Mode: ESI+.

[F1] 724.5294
81.0707 11 C6H9+
83.0839 10
95.0854 13 C7H11+
105.0678 9
119.0860 12 C9H11+
184.0744 13 C12H10NO+
203.1805 12
361.2740 100 C23H37O3+
362.2747 23
364.2609 31
-> Ion formula C41H75NO7P+; adduct and structure open. Class: Glycerophospholipids. Estimated probability 1.00. Retention 1090 s.

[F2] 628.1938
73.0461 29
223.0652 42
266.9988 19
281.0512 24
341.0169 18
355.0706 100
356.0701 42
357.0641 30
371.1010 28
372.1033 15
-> Not annotated. Retention 1098 s.

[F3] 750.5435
95.0847 15 C7H11+
107.0858 14 C8H11+
119.0838 14
121.0999 17 C9H13+
184.0736 34 C5H15NO4P+
203.1785 16 C15H23+
361.2748 100
362.2777 26
387.2895 14 C25H39O3+
390.2781 20
-> Ion formula C43H77NO7P+; adduct and structure open. Class: Glycerophospholipids. Estimated probability 1.00. Retention 1102 s.

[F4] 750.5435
57.0690 18 C4H9+
81.0693 21 C6H9+
91.0525 23
109.0997 22
184.0728 56 C5H15NO4P+
203.1779 19 C15H23+
361.2729 100 C23H37O3+
362.2744 22
387.2846 25
390.2784 29 C27H36NO+
-> Ion formula C43H77NO7P+; adduct and structure open. Class: Glycerophospholipids. Estimated probability 0.99. Retention 1108 s.

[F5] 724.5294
67.0544 11 C5H7+
119.0847 14 C9H11+
121.1023 8
184.0717 17 C9H12O4+•
203.1804 10
279.2686 9 C19H35O+
361.2750 100
362.2771 31
364.2610 43
365.2666 9
-> Ion formula C41H75NO7P+; adduct and structure open. Class: Glycerophospholipids. Estimated probability 1.00. Retention 1120 s.

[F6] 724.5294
67.0550 10 C5H7+
81.0690 13 C6H9+
93.0697 7 C7H9+
109.1030 10
121.0990 8
184.0734 9 C5H15NO4P+
203.1791 15 C15H23+
361.2729 100 C23H37O3+
362.2764 26
364.2610 35
-> Ion formula C41H75NO7P+; adduct and structure open. Class: Glycerophospholipids. Estimated probability 1.00. Retention 1120 s.

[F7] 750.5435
69.0705 15 C5H9+
81.0685 15
109.1020 14
119.0812 16
184.0733 65 C5H15NO4P+
277.2157 15 C18H29O2+
361.2722 100 C23H37O3+
362.2772 28
387.2903 21 C25H39O3+
390.2755 36 C20H41NO4P+
-> Ion formula C43H77NO7P+; adduct and structure open. Class: Glycerophospholipids. Estimated probability 0.99. Retention 1139 s.

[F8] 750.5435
95.0853 15 C7H11+
119.0838 17
184.0724 41 C5H15NO4P+
203.1741 15
361.2734 100 C23H37O3+
362.2732 31
364.2642 12 C25H34NO+
387.2905 19
390.2765 28
609.5204 17
-> Ion formula C43H77NO7P+; adduct and structure open. Class: Glycerophospholipids. Estimated probability 1.00. Retention 1142 s.

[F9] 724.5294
57.0692 11 C4H9+
95.0844 13 C7H11+
105.0681 11
203.1804 11
269.2245 12 C20H29+
279.2681 10 C19H35O+
361.2737 100 C23H37O3+
362.2770 30
364.2613 34
365.2657 10
-> Ion formula C41H75NO7P+; adduct and structure open. Estimated probability 1.00. Retention 1150 s.

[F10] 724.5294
67.0550 12 C5H7+
71.0840 13
95.0842 13
133.1009 11 C10H13+
184.0729 9 C5H15NO4P+
203.1801 19 C15H23+
269.2264 11 C20H29+
361.2745 100 C23H37O3+
362.2783 26
364.2596 33 C18H39NO4P+
-> Ion formula C41H75NO7P+; adduct and structure open. Class: Glycerophospholipids. Estimated probability 1.00. Retention 1151 s.

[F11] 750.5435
69.0690 15 C5H9+
93.0688 24 C7H9+
184.0748 62 C12H10NO+
203.1805 25
361.2734 100 C23H37O3+
362.2763 35
387.2869 14 C25H39O3+
389.3023 15 C25H41O3+
390.2751 29 C20H41NO4P+
609.5214 16
-> Ion formula C43H77NO7P+; adduct and structure open. Class: Glycerophospholipids. Estimated probability 1.00. Retention 1175 s.

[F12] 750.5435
57.0331 11 C3H5O+
107.0839 15
184.0737 49 C5H15NO4P+
203.1796 11 C15H23+
361.2733 100 C23H37O3+
362.2779 32
387.2919 13 C28H37N+•
389.3022 27 C25H41O3+
390.2730 38
609.5178 12
-> Ion formula C43H77NO7P+; adduct and structure open. Class: Glycerophospholipids. Estimated probability 1.00. Retention 1177 s.

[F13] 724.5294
67.0529 16
81.0698 13 C6H9+
95.0857 16 C7H11+
121.1001 14 C9H13+
184.0722 10 C5H15NO4P+
203.1795 14 C15H23+
361.2740 100 C23H37O3+
362.2779 21
364.2591 35 C18H39NO4P+
365.2619 10
-> Ion formula C41H75NO7P+; adduct and structure open. Class: Glycerophospholipids. Estimated probability 1.00. Retention 1181 s.

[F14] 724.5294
67.0526 13
81.0691 9 C6H9+
95.0851 11 C7H11+
133.1001 9 C10H13+
203.1783 12 C15H23+
269.2241 11 C20H29+
279.2693 9
361.2742 100 C23H37O3+
362.2784 24
364.2606 38
-> Ion formula C41H75NO7P+; adduct and structure open. Class: Glycerophospholipids. Estimated probability 1.00. Retention 1181 s.

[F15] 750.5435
79.0523 19
81.0674 13
95.0850 25 C7H11+
111.1165 13 C8H15+
131.0842 16
184.0739 31 C5H15NO4P+
361.2725 100 C23H37O3+
362.2780 16
387.2890 23 C25H39O3+
390.2719 22
-> Ion formula C43H77NO7P+; adduct and structure open. Class: Glycerophospholipids. Estimated probability 0.99. Retention 1208 s.

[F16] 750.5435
55.0511 12
93.0699 12 C7H9+
95.0829 17
184.0742 40 C12H10NO+
203.1778 13 C15H23+
361.2730 100 C23H37O3+
362.2762 28
387.2923 14 C28H37N+•
389.3038 11 C25H41O3+
390.2771 50
-> Ion formula C43H77NO7P+; adduct and structure open. Estimated probability 1.00. Retention 1211 s.

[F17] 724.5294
79.0521 7
81.0685 14
95.0858 12 C7H11+
119.0845 7 C9H11+
184.0736 7 C5H15NO4P+
203.1816 13
269.2269 10 C20H29+
361.2745 100 C23H37O3+
362.2769 24
364.2646 28 C25H34NO+
-> Ion formula C41H75NO7P+; adduct and structure open. Class: Glycerophospholipids. Estimated probability 1.00. Retention 1211 s.

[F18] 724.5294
81.0677 8
95.0845 9 C7H11+
119.0844 10 C9H11+
121.1015 9 C9H13+
135.1183 8
203.1801 9 C15H23+
279.2706 9
361.2739 100 C23H37O3+
362.2766 32
364.2609 32
-> Ion formula C41H75NO7P+; adduct and structure open. Class: Glycerophospholipids. Estimated probability 1.00. Retention 1211 s.

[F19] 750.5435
91.0551 16
119.0841 13
171.1172 19 C13H15+
184.0726 30 C5H15NO4P+
269.2251 13 C20H29+
361.2743 100 C23H37O3+
362.2758 37
387.2939 21
390.2751 28 C20H41NO4P+
391.2729 23
-> Ion formula C43H77NO7P+; adduct and structure open. Estimated probability 0.99. Retention 1241 s.

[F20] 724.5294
81.0707 10
95.0840 8
119.0842 10
184.0719 13 C5H15NO4P+
203.1810 13
279.2664 8 C19H35O+
361.2742 100 C23H37O3+
362.2770 30
364.2608 29
365.2614 15
-> Ion formula C41H75NO7P+; adduct and structure open. Class: Glycerophospholipids. Estimated probability 0.99. Retention 1242 s.

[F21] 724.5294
79.0538 11 C6H7+
97.1021 9
131.0854 11 C10H11+
184.0713 10
203.1804 13
266.2839 11 C18H36N+
279.2664 9 C19H35O+
361.2747 100 C23H37O3+
362.2775 29
364.2628 32 C25H34NO+
-> Ion formula C41H75NO7P+; adduct and structure open. Class: Glycerophospholipids. Estimated probability 1.00. Retention 1242 s.

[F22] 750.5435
67.0548 21 C5H7+
95.0840 25
109.1001 21 C8H13+
184.0729 49 C5H15NO4P+
361.2747 100 C23H37O3+
362.2755 38
363.2809 16
387.2872 20 C25H39O3+
389.3034 17 C25H41O3+
390.2728 29
-> Ion formula C43H77NO7P+; adduct and structure open. Class: Glycerophospholipids. Estimated probability 0.99. Retention 1251 s.

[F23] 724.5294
67.0541 11 C5H7+
81.0700 11 C6H9+
119.0862 8 C9H11+
133.1011 9 C10H13+
184.0728 10 C5H15NO4P+
203.1816 18
361.2748 100
362.2791 24
364.2631 34 C25H34NO+
365.2657 9
-> Ion formula C41H75NO7P+; adduct and structure open. Class: Glycerophospholipids. Estimated probability 1.00. Retention 1272 s.

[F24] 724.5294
57.0690 12 C4H9+
69.0689 10 C5H9+
95.0859 15 C7H11+
129.0547 13 C6H9O3+
184.0736 11 C5H15NO4P+
203.1789 14 C15H23+
279.2676 11 C19H35O+
361.2752 100
362.2779 29
364.2613 39
-> Ion formula C41H75NO7P+; adduct and structure open. Class: Glycerophospholipids. Estimated probability 1.00. Retention 1272 s.

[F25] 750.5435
95.0855 29 C7H11+
119.0837 35
133.1010 30 C10H13+
184.0733 73 C5H15NO4P+
203.1775 33
361.2748 100
362.2772 34
387.2921 33 C28H37N+•
389.3041 21 C25H41O3+
390.2762 58
-> Ion formula C43H77NO7P+; adduct and structure open. Class: Glycerophospholipids. Estimated probability 0.99. Retention 1283 s.

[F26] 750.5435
67.0534 12 C5H7+
95.0857 15 C7H11+
109.0966 16
119.0838 12
121.1035 10
184.0723 44 C5H15NO4P+
361.2727 100 C23H37O3+
362.2776 28
389.3039 10 C25H41O3+
390.2787 20 C27H36NO+
-> Ion formula C43H77NO7P+; adduct and structure open. Class: Glycerophospholipids. Estimated probability 1.00. Retention 1296 s.

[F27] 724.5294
81.0683 13
83.0854 8 C6H11+
93.0695 10 C7H9+
119.0849 11 C9H11+
121.0996 9
184.0735 11 C5H15NO4P+
203.1792 10 C15H23+
361.2736 100 C23H37O3+
362.2779 23
364.2623 23
-> Ion formula C41H75NO7P+; adduct and structure open. Class: Glycerophospholipids. Estimated probability 1.00. Retention 1302 s.

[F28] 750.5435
95.0851 19 C7H11+
119.0809 21
184.0730 66 C5H15NO4P+
361.2741 100 C23H37O3+
362.2794 38
364.2573 15
387.2838 25
389.3039 15 C25H41O3+
390.2765 53
609.5255 15 C41H69O3+
-> Ion formula C43H77NO7P+; adduct and structure open. Class: Glycerophospholipids. Estimated probability 1.00. Retention 1330 s.

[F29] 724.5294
67.0546 10 C5H7+
93.0692 13 C7H9+
107.0846 16 C8H11+
147.1164 11 C11H15+
184.0735 19 C5H15NO4P+
203.1787 10 C15H23+
279.2693 10
361.2746 100 C23H37O3+
362.2768 25
364.2625 22
-> Ion formula C41H75NO7P+; adduct and structure open. Class: Glycerophospholipids. Estimated probability 1.00. Retention 1333 s.

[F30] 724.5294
81.0682 11
95.0858 15 C7H11+
133.1001 14 C10H13+
184.0724 19 C5H15NO4P+
203.1780 11 C15H23+
269.2271 12 C20H29+
279.2680 17 C19H35O+
361.2751 100
362.2787 27
364.2614 42
-> Ion formula C41H75NO7P+; adduct and structure open. Class: Glycerophospholipids. Estimated probability 1.00. Retention 1333 s.

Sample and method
Sample origin: Homo sapiens
Instrument: 6545 Q-TOF LC/MS
Preparation in this study: 5 million A549 cells extracted with cold methanol/water, lyophilized, redissolved in acetonitrile/water; Agilent 1290 UHPLC with Poroshell 120 SB-C18 column, Agilent 6545 Q-TOF.
Run details: strain: A549; material: lung cancer cell lysate
Study: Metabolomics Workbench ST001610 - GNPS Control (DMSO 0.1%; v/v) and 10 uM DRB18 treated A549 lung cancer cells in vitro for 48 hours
